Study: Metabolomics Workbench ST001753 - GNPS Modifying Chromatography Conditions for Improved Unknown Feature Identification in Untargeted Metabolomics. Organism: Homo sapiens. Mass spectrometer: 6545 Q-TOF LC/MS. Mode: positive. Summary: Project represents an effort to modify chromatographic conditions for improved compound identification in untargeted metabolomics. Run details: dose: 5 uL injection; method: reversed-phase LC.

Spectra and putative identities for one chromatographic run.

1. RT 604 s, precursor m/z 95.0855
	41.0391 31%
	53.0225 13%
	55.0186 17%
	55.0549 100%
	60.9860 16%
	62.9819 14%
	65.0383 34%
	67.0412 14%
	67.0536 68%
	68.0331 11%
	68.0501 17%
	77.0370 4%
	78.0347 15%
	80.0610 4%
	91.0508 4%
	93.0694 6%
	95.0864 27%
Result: Composition C7H11+; not identified further. May be an in-source fragment.
Peaks:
  95.0864 C7H11+ precursor
  67.0536 C5H7+ loss of C2H4
  65.0383 C5H5+ loss of C2H6
  55.0549 C4H7+ loss of C3H4
  41.0391 C3H5+ loss of C4H6

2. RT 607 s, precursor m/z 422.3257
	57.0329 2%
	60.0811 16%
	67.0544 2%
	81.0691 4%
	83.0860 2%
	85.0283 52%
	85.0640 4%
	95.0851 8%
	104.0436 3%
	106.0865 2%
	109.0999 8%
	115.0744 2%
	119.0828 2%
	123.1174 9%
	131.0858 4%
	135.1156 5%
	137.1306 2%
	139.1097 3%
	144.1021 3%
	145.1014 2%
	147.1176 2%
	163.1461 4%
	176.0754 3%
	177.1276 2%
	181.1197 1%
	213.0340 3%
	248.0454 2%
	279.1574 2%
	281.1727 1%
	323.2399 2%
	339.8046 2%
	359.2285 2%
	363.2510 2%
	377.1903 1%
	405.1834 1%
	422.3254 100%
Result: Lipid: CAR 18:3 (C25H43NO4, [M+H]+). Double-bond position and branching are not determined.
Peaks:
  422.3254 C25H44NO4+ precursor
  363.2510 C22H35O4+ loss of C3H9N
  144.1021 C7H14NO2+
  135.1156 C10H15+
  131.0858 C10H11+
  123.1174 C9H15+
  95.0851 C7H11+
  85.0640 C5H9O+
  85.0283 C4H5O2+
  83.0860 C6H11+
  81.0691 C6H9+
  60.0811 C3H10N+
  57.0329 C3H5O+

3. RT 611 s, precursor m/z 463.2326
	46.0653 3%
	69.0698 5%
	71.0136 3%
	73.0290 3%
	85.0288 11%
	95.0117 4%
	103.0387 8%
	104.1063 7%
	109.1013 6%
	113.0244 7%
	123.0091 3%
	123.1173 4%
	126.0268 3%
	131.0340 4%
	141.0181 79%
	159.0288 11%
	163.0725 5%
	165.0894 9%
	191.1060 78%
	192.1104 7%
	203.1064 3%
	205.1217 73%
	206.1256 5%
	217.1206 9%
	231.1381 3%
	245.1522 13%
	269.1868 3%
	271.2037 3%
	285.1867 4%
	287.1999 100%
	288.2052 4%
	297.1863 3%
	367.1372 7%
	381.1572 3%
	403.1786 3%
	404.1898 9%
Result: Composition C25H35O8+; not identified further.
Peaks:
  367.1372 C18H23O8+ loss of C7H12
  287.1999 C19H27O2+
  245.1522 C16H21O2+
  205.1217 C13H17O2+
  191.1060 C12H15O2+
  159.0288 C6H7O5+
  141.0181 C6H5O4+
  131.0340 C5H7O4+
  123.1173 C9H15+
  109.1013 C8H13+
  103.0387 C4H7O3+
  95.0117 C5H3O2+
  85.0288 C4H5O2+
  69.0698 C5H9+

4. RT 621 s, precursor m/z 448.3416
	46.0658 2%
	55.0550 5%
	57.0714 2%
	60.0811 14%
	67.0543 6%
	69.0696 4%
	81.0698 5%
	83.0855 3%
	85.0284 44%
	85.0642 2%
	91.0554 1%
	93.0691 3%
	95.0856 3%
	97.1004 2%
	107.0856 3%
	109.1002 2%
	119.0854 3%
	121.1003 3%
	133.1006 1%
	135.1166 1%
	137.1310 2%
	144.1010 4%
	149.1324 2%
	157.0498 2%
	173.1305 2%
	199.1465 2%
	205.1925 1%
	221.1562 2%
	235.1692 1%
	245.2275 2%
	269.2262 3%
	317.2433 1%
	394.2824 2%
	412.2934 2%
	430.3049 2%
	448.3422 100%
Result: Tentative: CAR 20:4 (C27H45NO4, [M+H]+). The chain is known only by its carbons and double bonds.
Peaks:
  448.3422 C27H46NO4+ precursor
  269.2262 C20H29+
  157.0498 C7H9O4+
  149.1324 C11H17+
  144.1010 C7H14NO2+
  135.1166 C10H15+
  133.1006 C10H13+
  121.1003 C9H13+
  119.0854 C9H11+
  109.1002 C8H13+
  107.0856 C8H11+
  97.1004 C7H13+
  95.0856 C7H11+
  93.0691 C7H9+
  85.0284 C4H5O2+
  83.0855 C6H11+
  81.0698 C6H9+
  69.0696 C5H9+
  67.0543 C5H7+
  60.0811 C3H10N+
  55.0550 C4H7+

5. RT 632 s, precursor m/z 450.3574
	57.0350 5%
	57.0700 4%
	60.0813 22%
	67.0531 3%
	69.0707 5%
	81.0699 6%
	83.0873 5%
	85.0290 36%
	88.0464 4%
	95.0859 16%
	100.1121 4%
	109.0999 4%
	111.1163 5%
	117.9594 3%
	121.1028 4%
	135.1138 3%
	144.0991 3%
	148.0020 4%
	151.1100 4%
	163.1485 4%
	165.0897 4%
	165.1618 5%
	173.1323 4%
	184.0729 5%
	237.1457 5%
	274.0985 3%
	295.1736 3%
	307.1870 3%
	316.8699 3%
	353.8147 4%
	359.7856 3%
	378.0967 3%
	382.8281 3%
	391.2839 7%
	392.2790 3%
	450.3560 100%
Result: CAR 20:3, C27H47NO4, [M+H]+; acylcarnitine by its class-specific fragments. Double-bond position and branching are not determined.
Peaks:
  450.3560 C27H48NO4+ precursor
  392.2790 C23H38NO4+ loss of C4H10
  391.2839 C24H39O4+ loss of C3H9N
  184.0729 C9H12O4+•
  173.1323 C13H17+
  165.0897 C10H13O2+
  163.1485 C12H19+
  111.1163 C8H15+
  100.1121 C6H14N+
  95.0859 C7H11+
  85.0290 C4H5O2+
  81.0699 C6H9+
  60.0813 C3H10N+
  57.0700 C4H9+

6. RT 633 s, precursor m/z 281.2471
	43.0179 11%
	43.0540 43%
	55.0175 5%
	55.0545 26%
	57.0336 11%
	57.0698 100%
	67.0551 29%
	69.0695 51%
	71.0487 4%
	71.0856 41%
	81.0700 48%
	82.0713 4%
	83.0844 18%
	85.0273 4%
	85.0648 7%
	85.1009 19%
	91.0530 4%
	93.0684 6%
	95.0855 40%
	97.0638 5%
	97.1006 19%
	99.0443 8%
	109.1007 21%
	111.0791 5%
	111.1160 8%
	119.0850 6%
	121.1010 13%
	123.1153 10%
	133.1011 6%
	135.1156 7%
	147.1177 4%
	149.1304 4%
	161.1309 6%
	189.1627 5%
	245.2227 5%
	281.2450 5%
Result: Composition C18H33O2+; not identified further.
Peaks:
  281.2450 C18H33O2+ precursor
  135.1156 C10H15+
  133.1011 C10H13+
  121.1010 C9H13+
  119.0850 C9H11+
  111.1160 C8H15+
  109.1007 C8H13+
  99.0443 C5H7O2+
  97.1006 C7H13+
  97.0638 C6H9O+
  95.0855 C7H11+
  91.0530 C7H7+
  85.1009 C6H13+
  85.0648 C5H9O+
  83.0844 C6H11+
  81.0700 C6H9+
  71.0856 C5H11+
  71.0487 C4H7O+
  69.0695 C5H9+
  57.0698 C4H9+
  57.0336 C3H5O+
  55.0545 C4H7+
  55.0175 C3H3O+
  43.0540 C3H7+
  43.0179 C2H3O+

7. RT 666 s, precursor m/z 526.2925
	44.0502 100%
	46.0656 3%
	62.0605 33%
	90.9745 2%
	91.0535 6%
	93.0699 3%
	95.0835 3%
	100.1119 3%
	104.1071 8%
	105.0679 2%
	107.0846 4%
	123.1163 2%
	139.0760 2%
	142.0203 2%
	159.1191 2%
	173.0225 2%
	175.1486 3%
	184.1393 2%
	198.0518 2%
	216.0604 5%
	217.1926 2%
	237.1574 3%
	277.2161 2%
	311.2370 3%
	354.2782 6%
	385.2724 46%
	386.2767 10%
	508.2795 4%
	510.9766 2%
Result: [M+H]+ of LPE 22:6, C27H44NO7P (rule-based lipid annotation). Double-bond position and branching are not determined.
Peaks:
  385.2724 C25H37O3+
  354.2782 C24H36NO+
  107.0846 C8H11+
  91.0535 C7H7+
  62.0605 C2H8NO+
  44.0502 C2H6N+

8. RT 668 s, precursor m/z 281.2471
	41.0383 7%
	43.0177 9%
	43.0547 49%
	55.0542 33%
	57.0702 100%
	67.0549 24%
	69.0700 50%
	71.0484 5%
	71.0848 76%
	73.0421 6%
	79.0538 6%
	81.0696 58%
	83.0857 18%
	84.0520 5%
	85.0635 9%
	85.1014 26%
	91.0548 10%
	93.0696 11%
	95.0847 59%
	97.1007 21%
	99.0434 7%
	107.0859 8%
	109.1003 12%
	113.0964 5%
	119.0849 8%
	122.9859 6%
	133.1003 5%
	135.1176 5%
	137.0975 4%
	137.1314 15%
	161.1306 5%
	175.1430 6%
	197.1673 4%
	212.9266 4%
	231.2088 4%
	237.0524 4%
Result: Composition C18H33O2+; not identified further.
Peaks:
  137.1314 C10H17+
  133.1003 C10H13+
  119.0849 C9H11+
  113.0964 C7H13O+
  109.1003 C8H13+
  107.0859 C8H11+
  99.0434 C5H7O2+
  97.1007 C7H13+
  95.0847 C7H11+
  93.0696 C7H9+
  91.0548 C7H7+
  85.1014 C6H13+
  83.0857 C6H11+
  81.0696 C6H9+
  79.0538 C6H7+
  71.0848 C5H11+
  71.0484 C4H7O+
  69.0700 C5H9+
  67.0549 C5H7+
  57.0702 C4H9+
  55.0542 C4H7+
  43.0547 C3H7+
  43.0177 C2H3O+
  41.0383 C3H5+

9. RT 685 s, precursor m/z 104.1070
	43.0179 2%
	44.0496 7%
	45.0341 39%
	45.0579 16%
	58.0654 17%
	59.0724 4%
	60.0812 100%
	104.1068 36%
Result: Choline, C5H14NO, [M]+, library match (level 2). SMILES C[N+](C)(C)CCO Stereochemistry is not determined.
Peaks:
  104.1068 C5H14NO+ precursor
  60.0812 C3H10N+ protonated trimethylamine
  58.0654 C3H8N+ dimethyliminium
  45.0341 C2H5O+ loss of C3H9N
  44.0496 C2H6N+ loss of C3H8O

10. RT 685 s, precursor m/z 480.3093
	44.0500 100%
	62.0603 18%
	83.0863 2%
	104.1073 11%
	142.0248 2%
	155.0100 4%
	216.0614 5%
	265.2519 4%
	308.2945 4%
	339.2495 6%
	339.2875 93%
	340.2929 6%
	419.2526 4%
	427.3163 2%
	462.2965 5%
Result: Lipid: LPE 18:1 (C23H46NO7P, [M+H]+). Double-bond position and branching are not determined.
Peaks:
  462.2965 C23H45NO6P+ loss of H2O
  339.2875 C21H39O3+
  62.0603 C2H8NO+
  44.0500 C2H6N+

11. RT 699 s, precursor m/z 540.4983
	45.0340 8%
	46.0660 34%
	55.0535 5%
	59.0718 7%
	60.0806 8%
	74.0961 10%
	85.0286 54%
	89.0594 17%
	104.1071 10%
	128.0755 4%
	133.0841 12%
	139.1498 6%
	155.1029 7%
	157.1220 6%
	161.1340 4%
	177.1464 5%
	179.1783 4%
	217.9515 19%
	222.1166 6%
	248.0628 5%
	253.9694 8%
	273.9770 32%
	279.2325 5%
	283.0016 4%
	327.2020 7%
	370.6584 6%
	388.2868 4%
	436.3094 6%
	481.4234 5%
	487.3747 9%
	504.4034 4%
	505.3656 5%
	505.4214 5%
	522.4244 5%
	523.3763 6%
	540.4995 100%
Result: Lipid: CAR 26:0 (C33H65NO4, [M+H]+). The spectrum gives chain length, not branching or attachment site.
Peaks:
  540.4995 C33H66NO4+ precursor
  481.4234 C30H57O4+ loss of C3H9N
  279.2325 C18H31O2+
  179.1783 C13H23+
  157.1220 C9H17O2+
  104.1071 C5H14NO+
  85.0286 C4H5O2+
  74.0961 C4H12N+
  60.0806 C3H10N+
  55.0535 C4H7+
  46.0660 C2H8N+
  45.0340 C2H5O+

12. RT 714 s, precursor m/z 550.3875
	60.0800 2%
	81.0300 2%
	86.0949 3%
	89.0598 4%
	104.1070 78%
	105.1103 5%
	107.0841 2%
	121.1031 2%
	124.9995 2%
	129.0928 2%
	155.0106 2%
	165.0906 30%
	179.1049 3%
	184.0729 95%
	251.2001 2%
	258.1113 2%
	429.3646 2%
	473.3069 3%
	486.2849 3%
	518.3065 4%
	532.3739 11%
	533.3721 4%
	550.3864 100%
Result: Level 3: LPC 20:1 | C28H56NO7P | [M+H]+.
Peaks:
  550.3864 C28H57NO7P+ precursor
  532.3739 C28H55NO6P+ loss of H2O
  184.0729 C5H15NO4P+
  165.0906 C10H13O2+
  104.1070 C5H14NO+
